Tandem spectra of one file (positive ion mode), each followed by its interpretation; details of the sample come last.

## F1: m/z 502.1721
121.0288 35 C7H5O2+
160.0365 11
183.0653 5 C9H11O4+
334.1085 6 C20H16NO4+
335.0917 14 C20H15O5+
352.1183 100 C20H18NO5+
364.1183 7 C21H18NO5+
365.1029 8 C21H17O6+
375.1250 9 C23H19O5+
382.1295 17 C21H20NO6+
389.1013 19 C23H17O6+
403.1190 7 C24H19O6+ (CH9NO4 lost)
406.1288 71 C23H20NO6+ (C2H8O4 lost)
413.1027 6 C25H17O6+ (H11NO4 lost)
418.1287 8 C24H20NO6+ (CH8O4 lost)
430.1280 34 C25H20NO6+ (H8O4 lost)
431.1130 27 C25H19O7+ (H9NO3 lost)
436.1393 32 C24H22NO7+ (CH6O3 lost)
448.1401 33 C25H22NO7+ (3 H2O lost)
449.1233 8 C25H21O8+ (2 H2O + NH3 lost)
466.1507 69 C25H24NO8+ (2 H2O lost)
484.1608 34 C25H26NO9+ (H2O lost)
Interpretation: Likely formula C25H27NO10 ([M+H]+, ion C25H28NO10+). RT 2.0 min.

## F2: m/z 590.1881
112.0761 15 C6H10NO+
158.0814 70 C7H12NO3+
283.0603 71 C16H11O5+
313.0710 77 C17H13O6+
323.0902 7 C19H15O5+
337.0712 67 C19H13O6+
349.0710 13 C20H13O6+
351.0873 7 C20H15O6+
361.0710 18
367.0818 11 C20H15O7+
379.0818 100 C21H15O7+
397.0923 33 C21H17O8+
415.1028 11 C21H19O9+
440.1348 47 C23H22NO8+
470.1452 52 C24H24NO9+
494.1454 39 C26H24NO9+ (C2H8O4 lost)
506.1463 7 C27H24NO9+ (CH8O4 lost)
524.1560 22 C27H26NO10+ (CH6O3 lost)
536.1567 32 C28H26NO10+ (3 H2O lost)
554.1667 32 C28H28NO11+ (2 H2O lost)
572.1776 28 C28H30NO12+ (H2O lost)
590.1897 9 precursor
Interpretation: Likely formula C28H31NO13 ([M+H]+, ion C28H32NO13+). RT 2.0 min.

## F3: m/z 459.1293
309.0760 100 C18H13O5+
321.0771 7 C19H13O5+
335.0923 8 C20H15O5+
339.0869 45 C19H15O6+
349.1076 13 C21H17O5+
363.0865 57 C21H15O6+ (C2H8O4 lost)
375.0868 22 C22H15O6+ (CH8O4 lost)
377.1019 8
387.0876 8 C23H15O6+ (H8O4 lost)
393.0972 19 C22H17O7+ (CH6O3 lost)
405.0974 35 C23H17O7+ (3 H2O lost)
423.1077 47 C23H19O8+ (2 H2O lost)
441.1185 27 C23H21O9+ (H2O lost)
Interpretation: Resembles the [M+H-H2O]+ spectrum of Eriodictyol-7-O-glucoside (O=C1CC(c2ccc(O)c(O)c2)Oc2cc(OC3OC(CO)C(O)C(O)C3O)cc(O)c21, m/z 433.1129); the precursor differs by +C2H2. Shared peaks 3, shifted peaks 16. That gives C23H23O10+. Most simply C2H2 more (two carbons and a double bond), position undetermined. The formula is firmer than the structure. RT 2.0 min.

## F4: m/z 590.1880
112.0758 9 C6H10NO+
158.0815 61 C7H12NO3+
283.0605 67 C16H11O5+
308.2648 8
313.0712 66 C17H13O6+
334.0792 13
334.1182 17
337.0707 61 C19H13O6+
349.0696 9 C20H13O6+
361.0700 14
367.0826 12 C20H15O7+
379.0814 100 C21H15O7+
397.0936 30 C21H17O8+
415.1034 13 C21H19O9+
421.8375 10
440.1356 24 C23H22NO8+
470.1470 38 C24H24NO9+
494.1430 25
524.1563 15 C27H26NO10+ (CH6O3 lost)
536.1514 13 C25H28O13+•
554.1683 19 C28H28NO11+ (2 H2O lost)
572.1749 23 C28H30NO12+ (H2O lost)
Interpretation: Likely formula C28H31NO13 ([M+H]+, ion C28H32NO13+). RT 2.7 min.

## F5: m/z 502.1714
121.0290 32 C7H5O2+
334.1052 8
334.1432 8 C21H20NO3+
334.1775 10
334.2103 9
335.0927 18 C20H15O5+
352.1183 100 C20H18NO5+
365.1039 14 C21H17O6+
375.1249 12 C23H19O5+
382.1290 21 C21H20NO6+
389.1038 29 C23H17O6+
403.1138 10
406.1298 70 C23H20NO6+ (C2H8O4 lost)
413.1038 8 C25H17O6+ (H11NO4 lost)
430.1306 32 C25H20NO6+ (H8O4 lost)
431.1127 22 C25H19O7+ (H9NO3 lost)
436.1403 25 C24H22NO7+ (CH6O3 lost)
448.1389 35 C25H22NO7+ (3 H2O lost)
449.1228 9 C25H21O8+ (2 H2O + NH3 lost)
457.8971 7
466.1510 72 C25H24NO8+ (2 H2O lost)
484.1606 41 C25H26NO9+ (H2O lost)
Interpretation: Likely formula C25H27NO10 ([M+H]+, ion C25H28NO10+). RT 3.3 min.

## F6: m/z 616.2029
309.0758 100 C18H13O5+
339.0869 45 C19H15O6+
349.1073 5 C21H17O5+
363.0864 98 C21H15O6+
375.0870 15 C22H15O6+
377.1033 6 C22H17O6+
387.0867 12
393.0971 64 C22H17O7+
405.0974 52 C23H17O7+
423.1080 67 C23H19O8+
441.1184 65 C23H21O9+
459.1298 26 C23H23O10+
Interpretation: Composition C30H34NO13+; not identified further. RT 4.0 min.

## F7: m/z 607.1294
295.0608 14 C17H11O5+
325.0709 67 C18H13O6+
349.0703 30 C20H13O6+
379.0431 9
379.0826 10 C21H15O7+
391.0829 8 C22H15O7+
411.0717 8 C21H15O9+
439.0668 25 C22H15O10+
441.0832 20 C22H17O10+
457.0766 100 C22H17O11+
465.0814 20 C24H17O10+
469.0767 17 C23H17O11+
487.0874 94 C23H19O12+
493.0764 9 C25H17O11+
507.0925 12 C26H19O11+
511.0874 98 C25H19O12+ (C2H8O4 lost)
523.0883 11 C26H19O12+ (CH8O4 lost)
535.0892 9 C27H19O12+ (H8O4 lost)
541.0969 32 C26H21O13+ (CH6O3 lost)
553.0983 37 C27H21O13+ (3 H2O lost)
571.1081 37 C27H23O14+ (2 H2O lost)
589.1232 14
Interpretation: Best ion formula, uncertain: C27H27O16+. RT 4.0 min.

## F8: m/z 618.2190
309.0757 26 C18H13O5+
339.0866 26 C19H15O6+
363.0862 17 C21H15O6+
375.0860 7
393.0963 13 C22H17O7+
405.0971 15
423.1080 47 C23H19O8+
441.1186 100 C23H21O9+
459.1291 71 C23H23O10+
Interpretation: Composition C30H36NO13+; not identified further. RT 4.2 min.

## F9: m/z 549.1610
325.0703 13 C18H13O6+
337.0714 29 C19H13O6+
355.0813 14 C19H15O7+
379.0818 43
387.0865 13 C23H15O6+
391.0810 19
397.0931 15 C21H17O8+
405.0966 42 C23H17O7+
409.0935 29
423.1074 48 C23H19O8+
427.1052 32
433.0941 24 C24H17O8+
441.1190 15 C23H21O9+
445.1129 21 C22H21O10+
447.1084 17 C25H19O8+
451.1026 35 C24H19O9+ (C2H10O4 lost)
459.1077 35 C26H19O8+ (H10O5 lost)
469.1133 38 C24H21O10+ (C2H8O3 lost)
477.1190 45 C26H21O9+ (H8O4 lost)
495.1289 100 C26H23O10+ (3 H2O lost)
513.1396 69 C26H25O11+ (2 H2O lost)
531.1511 13 C26H27O12+ (H2O lost)
Interpretation: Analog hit: Isoviolanthin | CC1OC(c2c(O)c(C3OC(CO)C(O)C(O)C3O)c3oc(-c4ccc(O)cc4)cc(=O)c3c2O)C(O)C(O)C1O | [M+H]+ | delta -30.0106 | -CH2O. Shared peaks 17, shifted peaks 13. Ion C26H29O13+, neutral C26H28O13. The link is tentative. RT 4.4 min.

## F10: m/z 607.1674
337.0711 22 C19H13O6+
349.0710 24 C20H13O6+
367.0814 43 C20H15O7+
379.0819 41 C21H15O7+
391.0819 34
421.0923 100
433.0930 28
439.1032 66 C23H19O9+
445.0928 21 C25H17O8+
451.1032 45
463.1022 21 C25H19O9+
469.1135 29 C24H21O10+
475.1037 27 C26H19O9+
481.1142 25 C25H21O10+
487.1140 24
493.1140 41 C26H21O10+
499.1219 27 C25H23O11+
511.1238 34 C26H23O11+ (C2H8O4 lost)
523.1252 21 C27H23O11+ (CH8O4 lost)
535.1247 26 C28H23O11+ (H8O4 lost)
553.1361 27
571.1465 25 C28H27O13+ (2 H2O lost)
Interpretation: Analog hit: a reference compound | O=c1cc(-c2ccc(O)cc2)oc2c(C3OC(CO)C(O)C(O)C3O)c(O)c(C3OC(CO)C(O)C3O)c(O)c12 | [M+H]+ | delta +42.0106 | +C2H2O. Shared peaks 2, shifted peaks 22. Formula C28H30O15, [M+H]+. The scaffold is a hypothesis. RT 4.6 min.

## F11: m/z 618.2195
309.0762 31 C18H13O5+
321.0758 6 C19H13O5+
339.0866 30 C19H15O6+
363.0865 20 C21H15O6+
375.0867 6
393.0970 15 C22H17O7+
405.0976 17
423.1078 51 C23H19O8+
441.1185 100 C23H21O9+
459.1291 61 C23H23O10+
Interpretation: Composition C30H36NO13+; not identified further. RT 4.6 min.

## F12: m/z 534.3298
86.0971 58 C5H12N+
115.0870 10 C5H11N2O+
120.0813 7 C8H10N+
143.0818 34 C6H11N2O2+
166.0865 53 C9H12NO2+
185.1288 10 C9H17N2O2+
199.1808 63 C11H23N2O+
227.1756 100 C12H23N2O2+
237.1236 21 C12H17N2O3+
253.1910 4 C14H25N2O2+
256.1658 17 C12H22N3O3+
298.2130 75 C15H28N3O3+
308.1606 15 C15H22N3O4+
341.2553 9 C17H33N4O3+
369.2501 18 C18H33N4O4+
421.2452 5 C21H33N4O5+
534.3303 7 precursor
Interpretation: Likely formula C27H43N5O6 ([M+H]+, ion C27H44N5O6+). Class: Polypeptides. RT 4.6 min.
Structure candidates for C27H43N5O6 [M+H]+, most likely first: CC(C)CC(N)C(=O)NC(CC(C)C)C(=O)NC(C)C(=O)NC(C)C(=O)NC(Cc1ccccc1)C(=O)O (in silico) (8%); CCC(C)C(N)C(=O)NC(CC(C)C)C(=O)NC(C)C(=O)NC(C)C(=O)NC(Cc1ccccc1)C(=O)O (in silico) (3%); something else (89%)

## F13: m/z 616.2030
309.0760 29 C18H13O5+
321.0763 6 C19H13O5+
339.0867 28 C19H15O6+
363.0865 18 C21H15O6+
375.0866 7 C22H15O6+
393.0970 14 C22H17O7+
405.0974 18 C23H17O7+
423.1079 48 C23H19O8+
441.1186 100 C23H21O9+
459.1292 61 C23H23O10+
Interpretation: Composition C30H34NO13+; not identified further. RT 4.7 min.

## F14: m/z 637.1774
85.0289 7
313.0706 19 C17H13O6+
325.0708 64 C18H13O6+
337.0706 12 C19H13O6+
355.0814 100 C19H15O7+
379.0815 70 C21H15O7+
391.0818 7
403.0814 9
409.0924 36 C22H17O8+
421.0920 26
439.1027 35 C23H19O9+
457.1132 34 C23H21O10+
475.1249 22 C23H23O11+
Interpretation: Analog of Anomaloflavone (COc1ccc(-c2cc(=O)c3c(O)c(C4OC(CO)C(O)C(OC5OC(CO)C(O)C(O)C5O)C4O)c(O)cc3o2)cc1); mass difference +27.9949, +CO. (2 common, 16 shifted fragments) Likely C29H32O16, observed as [M+H]+. RT 4.8 min.

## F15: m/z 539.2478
175.1484 5 C13H19+
285.0948 6 C11H18NaO7+
345.0797 5 C12H18NaO10+
347.0951 100 C12H20NaO10+
521.2364 35 C25H38NaO10+ (H2O lost)
539.2465 70 precursor
Interpretation: Likely formula C25H40O11 ([M+Na]+, ion C25H40NaO11+). RT 4.8 min.

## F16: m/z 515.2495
85.0291 7 C4H5O2+
103.0394 9
107.0860 7 C8H11+
127.0393 13
133.1014 62 C10H13+
137.0963 26 C9H13O+
145.0497 14 C6H9O4+
149.1327 7 C11H17+
163.0604 9
173.1327 6 C13H17+
191.1432 100 C13H19O+
209.1538 8 C13H21O2+
Interpretation: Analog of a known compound (CC1=C(C=CC(C)OC2OC(CO)C(O)C(O)C2OC2OCC(O)(CO)C2O)C(C)(C)CC(=O)C1); mass difference +12.0000, +C. (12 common, 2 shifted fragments) Formula C25H38O11, [M+H]+. The formula is firmer than the structure. RT 5.0 min.

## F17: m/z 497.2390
85.0291 8 C4H5O2+
103.0396 8 C4H7O3+
107.0861 10 C8H11+
127.0393 14 C6H7O3+
133.1015 44 C10H13+
137.0963 20 C9H13O+
145.0497 11 C6H9O4+
149.1326 5 C11H17+
163.0605 6 C6H11O5+
191.1432 100 C13H19O+
Interpretation: Composition C25H37O10+; not identified further. Class: Fatty Acyls. RT 5.0 min.

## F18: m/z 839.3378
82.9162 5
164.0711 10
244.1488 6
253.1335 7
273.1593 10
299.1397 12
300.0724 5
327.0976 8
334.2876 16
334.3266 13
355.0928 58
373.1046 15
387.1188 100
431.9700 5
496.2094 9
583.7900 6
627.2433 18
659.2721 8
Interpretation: Unassigned. RT 5.1 min.

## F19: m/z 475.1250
283.0601 10 C16H11O5+
313.0708 31 C17H13O6+
323.0918 5
325.0709 100 C18H13O6+
337.0709 21 C19H13O6+
355.0815 88 C19H15O7+
365.1025 7 C21H17O6+
379.0815 76 C21H15O7+ (C2H8O4 lost)
391.0812 13 C22H15O7+ (CH8O4 lost)
393.0973 5 C22H17O7+ (CH6O4 lost)
403.0816 14 C23H15O7+ (H8O4 lost)
409.0920 26 C22H17O8+ (CH6O3 lost)
421.0922 29 C23H17O8+ (3 H2O lost)
439.1027 31 C23H19O9+ (2 H2O lost)
457.1134 11 C23H21O10+ (H2O lost)
Interpretation: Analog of Swertiajaponin (COc1cc2oc(-c3ccc(O)c(O)c3)cc(=O)c2c(O)c1C1OC(CO)C(O)C(O)C1O); mass difference +12.0000, +C. (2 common, 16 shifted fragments) Ion C23H23O11+, neutral C23H22O11. Treat the relationship as a lead only. RT 5.2 min.

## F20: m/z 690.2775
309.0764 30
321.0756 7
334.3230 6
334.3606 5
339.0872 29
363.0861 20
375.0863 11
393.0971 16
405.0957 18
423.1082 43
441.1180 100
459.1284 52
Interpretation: No confident match or formula. RT 5.3 min.

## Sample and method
Organism: Passiflora incarnata
Instrument: Orbitrap Fusion
Material: leaf
Setting: botanical garden, adult live plants
Project: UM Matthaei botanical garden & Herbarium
